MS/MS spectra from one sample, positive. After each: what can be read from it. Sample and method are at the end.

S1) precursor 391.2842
373.273 (100) "C24H37O3+ loss of H2O", 355.263 (65) "C24H35O2+ loss of 2 H2O", 309.257 (45) "C23H33+ loss of CH6O4",
391.283 (36) "precursor", 374.277 (22), 337.253 (18) "C24H33O+ loss of 3 H2O",
356.265 (14), 145.101 (11) "C11H13+", 310.262 (7),
199.146 (6)
Call: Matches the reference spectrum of 12-Ketolithocholic acid. Formula C24H38O4, ion [M+H]+, structure CC(CCC(=O)O)C1CCC2C3CCC4CC(O)CCC4(C)C3CC(=O)C12C. (Lipids and lipid-like molecules / Steroids and steroid derivatives). RT 380 s.

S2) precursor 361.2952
279.231 (100) "C18H31O2+ loss of C2H10O3", 297.243 (65) "C18H33O3+ loss of C2H8O2", 343.284 (26) "C20H39O4+ loss of H2O",
261.220 (19) "C18H29O+", 361.295 (15) "precursor", 280.236 (14),
325.274 (12) "C20H37O3+ loss of 2 H2O", 109.102 (12), 298.245 (11),
149.131 (9)
Call: C20H41O5+; most likely C20H40O5 as [M+H]+. No structure assigned. Class: Fatty Acyls. RT 377 s.
Possible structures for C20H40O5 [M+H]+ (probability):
- 12-ethoxy-9,13-dihydroxyoctadecanoic acid, CCCCCC(O)C(CCC(O)CCCCCCCC(=O)O)OCC (0.13)
- ethyl 9,10,18-trihydroxyoctadecanoate, CCOC(=O)CCCCCCCC(O)C(O)CCCCCCCCO (0.11)
- ethyl 9,10,12-trihydroxyoctadecanoate, CCCCCCC(O)CC(O)C(O)CCCCCCCC(=O)OCC (0.05)
- CCOC(CCCCCCCC(=O)O)C(O)CCCCCCCCO (in silico) (0.05)
- none of these (0.66)

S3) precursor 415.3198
397.310 (100) "C27H41O2+ loss of H2O", 413.306 (55), 415.321 (41) "precursor",
357.278 (38) "C24H37O2+ loss of C3H6O", 398.316 (19), 395.294 (18),
107.089 (14), 289.217 (13), 118.087 (11),
135.116 (10) "C10H15+"
Call: Ion formula C27H43O3+; adduct and structure open. Class: Steroids and steroid derivatives. RT 357 s.

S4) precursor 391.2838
373.274 (100) "C24H37O3+ loss of H2O", 391.283 (95) "precursor", 355.263 (81) "C24H35O2+ loss of 2 H2O",
356.265 (21), 374.277 (20), 337.252 (16) "C24H33O+ loss of 3 H2O",
133.102 (10) "C10H13+", 159.118 (10), 161.131 (9),
173.132 (7) "C13H17+"
Call: Ion formula C24H39O4+; adduct and structure open. Class: Steroids and steroid derivatives. RT 320 s.

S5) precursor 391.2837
355.263 (100) "C24H35O2+ loss of 2 H2O", 373.273 (50) "C24H37O3+ loss of H2O", 391.285 (33) "precursor",
356.265 (18), 337.252 (16) "C24H33O+ loss of 3 H2O", 374.278 (9),
161.131 (8) "C12H17+", 213.163 (7) "C16H21+", 309.261 (7),
245.152 (6)
Call: Ion formula C24H39O4+; adduct and structure open. Class: Steroids and steroid derivatives. RT 289 s.

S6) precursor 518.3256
518.324 (100) "precursor", 184.073 (77) "C5H15NO4P+", 104.108 (15),
125.000 (5) "C2H6O4P+", 500.317 (5), 185.080 (4) "C9H13O4+",
86.098 (4), 515.267 (4), 516.331 (3),
515.337 (3)
Call: lysophosphatidylcholine; LPC 18:3; C26H48NO7P; [M+H]+. RT 411 s.

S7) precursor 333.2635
279.232 (100) "C18H31O2+ loss of 3 H2O", 297.242 (62) "C18H33O3+ loss of 2 H2O", 280.233 (23),
261.220 (20) "C18H29O+ loss of H8O4", 298.245 (15), 123.118 (10) "C9H15+",
109.102 (9) "C8H13+", 121.101 (9) "C9H13+", 81.072 (8),
95.086 (8) "C7H11+"
Call: C18H37O5+; most likely C18H36O5 as [M+H]+. No structure assigned. Class: Fatty Acyls. RT 292 s.

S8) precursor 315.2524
279.231 (100) "C18H31O2+ loss of 2 H2O", 297.242 (39) "C18H33O3+ loss of H2O", 261.220 (31) "C18H29O+ loss of 3 H2O",
280.235 (23), 81.071 (20), 95.086 (20) "C7H11+",
109.102 (19) "C8H13+", 123.116 (13) "C9H15+", 173.119 (11),
137.132 (10) "C10H17+"
Call: Ion formula C18H35O4+; adduct and structure open. RT 371 s.

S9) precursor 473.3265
455.315 (100) "C29H43O4+ loss of H2O", 177.163 (85) "C13H21+", 473.326 (49) "precursor",
471.342 (44), 453.335 (31), 203.180 (25) "C15H23+",
456.320 (25), 427.319 (17) "C28H43O3+ loss of CH2O2", 159.116 (13) "C12H15+",
454.337 (10)
Call: Ion formula C29H45O5+; adduct and structure open. RT 368 s.

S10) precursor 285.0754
285.075 (100) "precursor", 270.052 (13) "C15H10O5+•", 242.059 (5),
169.063 (5), 225.055 (4) "C14H9O3+ loss of C2H4O2", 271.059 (3) "C15H11O5+ loss of CH2",
213.054 (3) "C13H9O3+ loss of C3H4O2", 168.057 (2) "C12H8O+•", 229.084 (2),
152.012 (2)
Call: Ion formula C16H13O5+; adduct and structure open. Class: Isoflavonoids. RT 234 s.
Possible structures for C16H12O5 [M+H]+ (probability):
- biochanin A, COc1ccc(-c2coc3cc(O)cc(O)c3c2=O)cc1 (0.07)
- Glycitein, COc1cc2c(=O)c(-c3ccc(O)cc3)coc2cc1O (0.06)
- none of these (0.87)

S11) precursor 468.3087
468.307 (100) "precursor", 184.073 (46) "C5H15NO4P+", 104.107 (18) "C5H14NO+",
285.241 (6) "C17H33O3+", 465.328 (4), 86.098 (4),
450.301 (3), 466.337 (3), 125.000 (3) "C2H6O4P+",
177.163 (3) "C13H21+"
Call: Fragments are those of a lysophosphatidylcholine. Mass fits LPC 14:0, C22H46NO7P, as [M+H]+. RT 406 s.

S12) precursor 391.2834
355.263 (100) "C24H35O2+ loss of 2 H2O", 373.275 (35) "C24H37O3+ loss of H2O", 391.281 (25) "precursor",
337.253 (21) "C24H33O+ loss of 3 H2O", 356.268 (19), 309.256 (14),
213.164 (13) "C16H21+", 261.187 (13), 371.256 (11),
245.150 (11)
Call: Ion formula C24H39O4+; adduct and structure open. Class: Steroids and steroid derivatives. RT 288 s.
Possible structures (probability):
- 3a,7k-chenodeoxy-cholic-acid, CC(CCC(=O)O)C1CCC2C3C(=O)CC4CC(O)CCC4(C)C3CCC12C as [M+H]+ (0.10)
- 7alpha-hydroxy-3-oxo-5beta-cholan-24-oate, CC(CCC(=O)O)C1CCC2C3C(O)CC4CC(=O)CCC4(C)C3CCC12C as [M+H]+ (0.05)
- 3beta-Hydroxy-11-oxo-5beta-cholan-24-oic Acid, CC(CCC(=O)O)C1CCC2C3CCC4CC(O)CCC4(C)C3C(=O)CC12C as [M+H]+ (0.05)
- 1,3,12-Trihydroxycholan-24-oic acid, CC(CCC(=O)O)C1CCC2C3CCC4CC(O)CC(O)C4(C)C3CC(O)C12C as [M+H-H2O]+ (0.04)
- 12alpha-hydroxy-3-oxo-5beta-cholan-24-oate, CC(CCC(=O)O)C1CCC2C3CCC4CC(=O)CCC4(C)C3CC(O)C12C as [M+H]+ (0.03)
- none of these (0.73)

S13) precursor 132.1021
132.101 (100) "precursor", 86.097 (44) "C5H12N+ loss of CH2O2", 113.965 (12),
121.029 (9), 106.072 (8), 108.960 (5)
Call: C6H14NO2+; most likely C6H13NO2 as [M+H]+. No structure assigned. Class: Carboxylic acids and derivatives. RT 241 s.
Possible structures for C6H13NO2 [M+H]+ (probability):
- Isoleucine, CCC(C)C(N)C(=O)O (0.30)
- Leucine, CC(C)CC(N)C(=O)O (0.05)
- none of these (0.65)

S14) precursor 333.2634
279.231 (100) "C18H31O2+ loss of 3 H2O", 297.242 (61) "C18H33O3+ loss of 2 H2O", 280.235 (23),
261.221 (22) "C18H29O+ loss of H8O4", 298.244 (16), 95.086 (12) "C7H11+",
81.071 (12), 109.101 (11) "C8H13+", 123.117 (11) "C9H15+",
121.101 (7) "C9H13+"
Call: C18H37O5+; most likely C18H36O5 as [M+H]+. No structure assigned. Class: Fatty Acyls. RT 291 s.

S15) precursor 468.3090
468.309 (100) "precursor", 184.073 (41) "C5H15NO4P+", 104.108 (14) "C5H14NO+",
450.298 (3) "C22H45NO6P+ loss of H2O", 125.000 (3) "C2H6O4P+", 185.076 (3),
285.243 (2) "C17H33O3+", 86.098 (2), 258.111 (1)
Call: Fragments are those of a lysophosphatidylcholine. Mass fits LPC 14:0, C22H46NO7P, as [M+H]+. Branching and the place of the chain on the backbone are not determined. RT 403 s.

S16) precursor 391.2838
355.262 (100) "C24H35O2+ loss of 2 H2O", 373.273 (71) "C24H37O3+ loss of H2O", 356.267 (25),
337.253 (18) "C24H33O+ loss of 3 H2O", 159.117 (15) "C12H15+", 374.278 (14),
391.281 (9) "precursor", 195.140 (9), 135.117 (8) "C10H15+",
173.133 (8)
Call: Ion formula C24H39O4+; adduct and structure open. Class: Steroids and steroid derivatives. RT 307 s.

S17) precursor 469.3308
469.331 (100) "precursor", 191.179 (31) "C14H23+", 173.132 (23) "C13H17+",
187.148 (22) "C14H19+", 203.178 (21), 147.116 (20) "C11H15+",
217.194 (16), 233.151 (14), 135.117 (13) "C10H15+",
159.116 (13) "C12H15+"
Call: Ion formula C30H45O4+; adduct and structure open. Class: Prenol lipids. RT 379 s.

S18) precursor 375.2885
357.280 (100) "C24H37O2+ loss of H2O", 358.280 (31), 339.269 (17) "C24H35O+ loss of 2 H2O",
355.260 (16), 161.132 (14) "C12H17+", 247.168 (13),
133.101 (11) "C10H13+", 373.202 (11), 358.315 (11),
147.118 (11) "C11H15+"
Call: Ion formula C24H39O3+; adduct and structure open. Class: Steroids and steroid derivatives. RT 354 s.

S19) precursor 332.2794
279.231 (100) "C18H31O2+ loss of 2 H2O + NH3", 297.241 (41) "C18H33O3+ loss of H2O + NH3", 261.220 (22) "C18H29O+ loss of H9NO3",
280.235 (20), 123.118 (19), 95.086 (19) "C7H11+",
298.246 (15), 173.118 (13) "C9H17O3+", 81.071 (12) "C6H9+",
315.251 (12) "C18H35O4+ loss of NH3"
Call: C18H38NO4+; most likely C18H34O4 as [M+NH4]+. No structure assigned. RT 371 s.

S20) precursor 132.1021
86.097 (100) "C5H12N+ loss of CH2O2", 132.102 (61) "precursor", 90.949 (8),
122.015 (8), 88.015 (7), 113.966 (6),
120.020 (5)
Call: C6H14NO2+; most likely C6H13NO2 as [M+H]+. No structure assigned. Class: Carboxylic acids and derivatives. RT 325 s.
Possible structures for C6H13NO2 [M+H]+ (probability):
- Isoleucine, CCC(C)C(N)C(=O)O (0.21)
- Leucine, CC(C)CC(N)C(=O)O (0.05)
- none of these (0.74)

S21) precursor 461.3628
443.351 (100) "C29H47O3+ loss of H2O", 425.343 (83) "C29H45O2+ loss of 2 H2O", 367.300 (43) "C26H39O+ loss of C3H10O3",
444.355 (27), 407.331 (21) "C29H43O+ loss of 3 H2O", 177.163 (19),
189.164 (17) "C14H21+", 426.345 (15), 217.159 (15) "C15H21O+",
175.147 (14) "C13H19+"
Call: C29H49O4+; most likely C29H48O4 as [M+H]+. No structure assigned. RT 407 s.

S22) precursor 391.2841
373.273 (100) "C24H37O3+ loss of H2O", 391.284 (94) "precursor", 355.263 (86) "C24H35O2+ loss of 2 H2O",
374.276 (21), 356.266 (18), 159.117 (16) "C12H15+",
337.251 (14) "C24H33O+ loss of 3 H2O", 133.101 (8) "C10H13+", 161.134 (6),
145.100 (5) "C11H13+"
Call: Ion formula C24H39O4+; adduct and structure open. Class: Steroids and steroid derivatives. RT 319 s.

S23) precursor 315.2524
279.232 (100) "C18H31O2+ loss of 2 H2O", 297.241 (40) "C18H33O3+ loss of H2O", 109.101 (25) "C8H13+",
123.117 (24) "C9H15+", 280.235 (21), 261.220 (18),
95.086 (16), 121.101 (13) "C9H13+", 173.118 (12),
81.070 (11) "C6H9+"
Call: Ion formula C18H35O4+; adduct and structure open. RT 373 s.

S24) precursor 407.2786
389.269 (100) "C24H37O4+ loss of H2O", 371.256 (88) "C24H35O3+ loss of 2 H2O", 353.248 (81) "C24H33O2+ loss of 3 H2O",
407.279 (80) "precursor", 390.271 (23), 213.164 (17) "C16H21+",
354.251 (16), 325.249 (13), 372.258 (13),
307.240 (11)
Call: C24H38O5, [M+H]+: 3-alpha-7-beta-12-keto or an isomer (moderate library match). CC(CCC(=O)O)C1CCC2C3C(O)CC4CC(O)CCC4(C)C3CC(=O)C12C. (Lipids and lipid-like molecules / Steroids and steroid derivatives). RT 317 s.

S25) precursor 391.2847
373.273 (100) "C24H37O3+ loss of H2O", 355.262 (80) "C24H35O2+ loss of 2 H2O", 374.277 (27),
356.267 (20), 161.132 (14) "C12H17+", 207.138 (13) "C13H19O2+",
247.167 (11), 147.116 (11) "C11H15+", 231.174 (9) "C16H23O+",
391.283 (9) "precursor"
Call: Ion formula C24H39O4+; adduct and structure open. RT 340 s.

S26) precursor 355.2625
355.263 (100) "precursor", 145.101 (7) "C11H13+", 159.115 (6),
259.168 (6) "C17H23O2+ loss of C7H12", 213.163 (5) "C16H21+", 119.084 (5),
133.102 (5) "C10H13+", 245.153 (5) "C16H21O2+", 121.100 (4) "C9H13+",
261.182 (4)
Call: Ion formula C24H35O2+; adduct and structure open. Class: Steroids and steroid derivatives. May be an in-source fragment. RT 343 s.

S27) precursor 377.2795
377.279 (100) "precursor", 359.267 (40) "C22H35N2O2+ loss of H2O", 342.241 (19) "C22H32NO2+ loss of H2O + NH3",
243.174 (9) "C17H23O+", 360.271 (9), 121.103 (7),
79.056 (5), 157.101 (5) "C12H13+", 375.213 (5),
187.104 (5)
Call: Ion formula C22H37N2O3+; adduct and structure open. RT 285 s.

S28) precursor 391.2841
355.262 (100) "C24H35O2+ loss of 2 H2O", 373.273 (36) "C24H37O3+ loss of H2O", 356.267 (21),
213.163 (10) "C16H21+", 391.285 (10) "precursor", 357.271 (9),
133.101 (8) "C10H13+", 161.135 (7), 227.178 (7) "C17H23+",
337.253 (7) "C24H33O+ loss of 3 H2O"
Call: Ion formula C24H39O4+; adduct and structure open. Class: Steroids and steroid derivatives. RT 343 s.

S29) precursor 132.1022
132.102 (100) "precursor", 86.097 (69) "C5H12N+ loss of CH2O2", 127.056 (10),
115.965 (8), 107.028 (7), 113.966 (6),
104.009 (6), 74.937 (3), 113.939 (3)
Call: C6H14NO2+; most likely C6H13NO2 as [M+H]+. No structure assigned. Class: Carboxylic acids and derivatives. RT 358 s.
Possible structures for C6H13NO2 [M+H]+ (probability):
- Leucine, CC(C)CC(N)C(=O)O (0.19)
- Isoleucine, CCC(C)C(N)C(=O)O (0.05)
- none of these (0.76)

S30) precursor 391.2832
373.272 (100) "C24H37O3+ loss of H2O", 391.284 (87) "precursor", 355.262 (81) "C24H35O2+ loss of 2 H2O",
374.280 (22) "C24H38O3+•", 159.115 (22), 356.267 (21),
337.251 (15) "C24H33O+ loss of 3 H2O", 389.272 (15), 147.117 (13) "C11H15+",
145.103 (11)
Call: Ion formula C24H39O4+; adduct and structure open. Class: Steroids and steroid derivatives. RT 365 s.

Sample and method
Organism: Mus musculus
Acquired on: maXis
Study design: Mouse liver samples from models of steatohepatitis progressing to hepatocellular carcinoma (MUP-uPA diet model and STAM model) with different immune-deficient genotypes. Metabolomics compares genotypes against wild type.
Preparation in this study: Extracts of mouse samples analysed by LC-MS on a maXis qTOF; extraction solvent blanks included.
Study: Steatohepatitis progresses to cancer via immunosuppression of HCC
